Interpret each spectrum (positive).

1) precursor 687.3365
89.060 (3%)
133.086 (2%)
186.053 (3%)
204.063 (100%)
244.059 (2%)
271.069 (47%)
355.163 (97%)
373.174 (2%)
The ion is C36H48N4NaO8+. Likely class: Benzene and substituted derivatives. Estimated probability 0.97. Eluted at 593 s.
Peak assignments: 204.063 = C9H11NNaO3+

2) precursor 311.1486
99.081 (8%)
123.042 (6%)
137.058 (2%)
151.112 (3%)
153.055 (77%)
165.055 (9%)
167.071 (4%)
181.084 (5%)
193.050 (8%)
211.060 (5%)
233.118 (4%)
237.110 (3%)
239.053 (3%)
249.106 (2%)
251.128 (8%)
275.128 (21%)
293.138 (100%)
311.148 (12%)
Tentative composition C16H23O6+. This ion alone may not settle the call. Estimated probability 0.88. Eluted at 449 s.
Peak assignments: 99.081 = C6H11O+ | 153.055 = C8H9O3+ | 165.055 = C9H9O3+ | 193.050 = C10H9O4+ | 211.060 = C10H11O5+ | 251.128 = C14H19O4+ | 293.138 = C16H21O5+ | 311.148 = C16H23O6+ (precursor)

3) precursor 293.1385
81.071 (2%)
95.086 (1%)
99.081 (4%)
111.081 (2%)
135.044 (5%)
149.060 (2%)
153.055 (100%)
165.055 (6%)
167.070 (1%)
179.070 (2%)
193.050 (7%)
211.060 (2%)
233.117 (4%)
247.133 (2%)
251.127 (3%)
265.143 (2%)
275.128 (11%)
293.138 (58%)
The ion is C16H21O5+. Estimated probability 0.97. Possibly an in-source product of scan 2. Eluted at 448 s.
Peak assignments: 135.044 = C8H7O2+ | 153.055 = C8H9O3+ | 165.055 = C9H9O3+ | 193.050 = C10H9O4+ | 275.128 = C16H19O4+ | 293.138 = C16H21O5+ (precursor)

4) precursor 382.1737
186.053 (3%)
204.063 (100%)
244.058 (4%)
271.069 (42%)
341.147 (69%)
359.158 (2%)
The ion is C19H25N3NaO4+. This ion alone may not settle the call. Estimated probability 0.94. Eluted at 568 s.
Peak assignments: 204.063 = C9H11NNaO3+ | 271.069 = C12H12N2NaO4+ | 341.147 = C17H22N2NaO4+

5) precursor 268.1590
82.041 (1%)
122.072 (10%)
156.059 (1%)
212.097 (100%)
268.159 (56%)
Likely formula C12H21N5S ([M+H]+, ion C12H22N5S+). Likely class: Triazines. Estimated probability 0.98. Eluted at 568 s.
Peak assignments: 122.072 = C6H8N3+ | 212.097 = C8H14N5S+ | 268.159 = C12H22N5S+ (precursor)
Candidates for C12H21N5S [M+H]+, with the chance of each: CSc1nc(NC2CC2)nc(N(C)C(C)(C)C)n1 (in silico) 15% | CSc1nc(NC(C)(C)C)nc(N(C)C2CC2)n1 (in silico) 5% | none of these 80%

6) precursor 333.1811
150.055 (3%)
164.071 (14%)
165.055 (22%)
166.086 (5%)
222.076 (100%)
Isoxaben, CCC(C)(CC)c1cc(NC(=O)c2c(OC)cccc2OC)on1; C18H24N2O4, [M+H]+. No standard was run. Likely class: Benzene and substituted derivatives. Estimated probability 0.90. Eluted at 537 s.
Peak assignments: 164.071 = C9H10NO2+ | 165.055 = C9H9O3+ (piece *C(=O)c1c(OC)cccc1OC) | 166.086 = C9H12NO2+ | 222.076 = C11H12NO4+
Candidates for C18H24N2O4 [M+H]+, with the chance of each: Isoxaben, CCC(C)(CC)c1cc(NC(=O)c2c(OC)cccc2OC)on1 90% | none of these 10%

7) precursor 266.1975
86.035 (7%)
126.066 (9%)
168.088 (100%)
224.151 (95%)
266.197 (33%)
Likely formula C13H23N5O ([M+H]+, ion C13H24N5O+). Estimated probability 0.97. Eluted at 429 s.
Peak assignments: 126.066 = C5H8N3O+ | 168.088 = C6H10N5O+ | 224.151 = C10H18N5O+ | 266.197 = C13H24N5O+ (precursor)

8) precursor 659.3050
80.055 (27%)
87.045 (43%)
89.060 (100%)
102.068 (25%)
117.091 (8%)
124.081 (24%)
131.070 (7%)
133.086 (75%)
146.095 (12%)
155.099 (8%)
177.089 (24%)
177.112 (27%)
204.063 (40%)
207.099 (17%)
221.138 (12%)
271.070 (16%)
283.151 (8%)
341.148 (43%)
Likely formula C17H22N2O4 ([2M+Na]+, ion C34H44N4NaO8+). Likely class: Benzene and substituted derivatives. This ion alone may not settle the call. Estimated probability 0.91. Eluted at 569 s.
Peak assignments: 87.045 = C4H7O2+ | 117.091 = C6H13O2+ | 131.070 = C6H11O3+ | 146.095 = C8H13NNa+ | 177.089 = C9H14NaO2+ | 204.063 = C9H11NNaO3+ | 271.070 = C12H12N2NaO4+ | 283.151 = C10H23N2O7+

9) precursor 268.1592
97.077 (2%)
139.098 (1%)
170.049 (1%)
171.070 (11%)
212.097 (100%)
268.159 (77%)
Likely formula C12H21N5S ([M+H]+, ion C12H22N5S+). Likely class: Triazines. Estimated probability 0.97. Eluted at 548 s.
Peak assignments: 171.070 = C6H11N4S+ | 212.097 = C8H14N5S+ | 268.159 = C12H22N5S+ (precursor)
Candidates for C12H21N5S [M+H]+, with the chance of each: CSc1nc(NC(C)(C)C)nc(N2CCCC2)n1 (in silico) 15% | none of these 85%

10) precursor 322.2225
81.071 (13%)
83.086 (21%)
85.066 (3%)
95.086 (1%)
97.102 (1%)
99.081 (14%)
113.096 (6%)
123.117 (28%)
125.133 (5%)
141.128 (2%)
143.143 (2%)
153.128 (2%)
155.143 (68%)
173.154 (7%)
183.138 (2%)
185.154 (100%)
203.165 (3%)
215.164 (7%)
Likely formula C15H28O6 ([M+NH4]+, ion C15H32NO6+). Estimated probability 0.98. Eluted at 620 s.
Peak assignments: 81.071 = C6H9+ | 83.086 = C6H11+ | 99.081 = C6H11O+ | 113.096 = C7H13O+ | 123.117 = C9H15+ | 125.133 = C9H17+ | 155.143 = C10H19O+ | 173.154 = C10H21O2+ | 185.154 = C11H21O2+ | 215.164 = C12H23O3+
Candidates for C15H28O6 [M+NH4]+, with the chance of each: 9-(acetyloxymethoxy)nonoxymethyl acetate, CC(=O)OCOCCCCCCCCCOCOC(C)=O 16% | none of these 84%

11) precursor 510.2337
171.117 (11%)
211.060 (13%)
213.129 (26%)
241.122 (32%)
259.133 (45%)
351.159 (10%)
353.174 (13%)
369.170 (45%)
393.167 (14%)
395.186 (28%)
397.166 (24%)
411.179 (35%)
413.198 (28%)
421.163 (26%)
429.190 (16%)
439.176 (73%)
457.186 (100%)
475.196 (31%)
Likely formula C25H32O10 ([M+NH4]+, ion C25H36NO10+). Estimated probability 0.99. Eluted at 528 s.
Peak assignments: 171.117 = C13H15+ | 211.060 = C10H11O5+ | 213.129 = C15H17O+ | 241.122 = C16H17O2+ | 351.159 = C22H23O4+ | 369.170 = C22H25O5+ | 395.186 = C24H27O5+ | 397.166 = C23H25O6+ | 413.198 = C24H29O6+ | 439.176 = C25H27O7+ | 457.186 = C25H29O8+ | 475.196 = C25H31O9+

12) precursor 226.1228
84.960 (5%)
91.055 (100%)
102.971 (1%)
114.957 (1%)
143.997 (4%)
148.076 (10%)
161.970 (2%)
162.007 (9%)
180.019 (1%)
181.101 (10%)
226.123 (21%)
Likely formula C15H15NO ([M+H]+, ion C15H16NO+). Estimated probability 0.98. Eluted at 540 s.
Peak assignments: 91.055 = C7H7+ | 148.076 = C9H10NO+ | 181.101 = C14H13+ | 226.123 = C15H16NO+ (precursor)
Candidates for C15H15NO [M+H]+, with the chance of each: N,N-dibenzylformamide, O=CN(Cc1ccccc1)Cc1ccccc1 35% | N-Benzyl-2-phenylacetamide, O=C(Cc1ccccc1)NCc1ccccc1 12% | none of these 53%
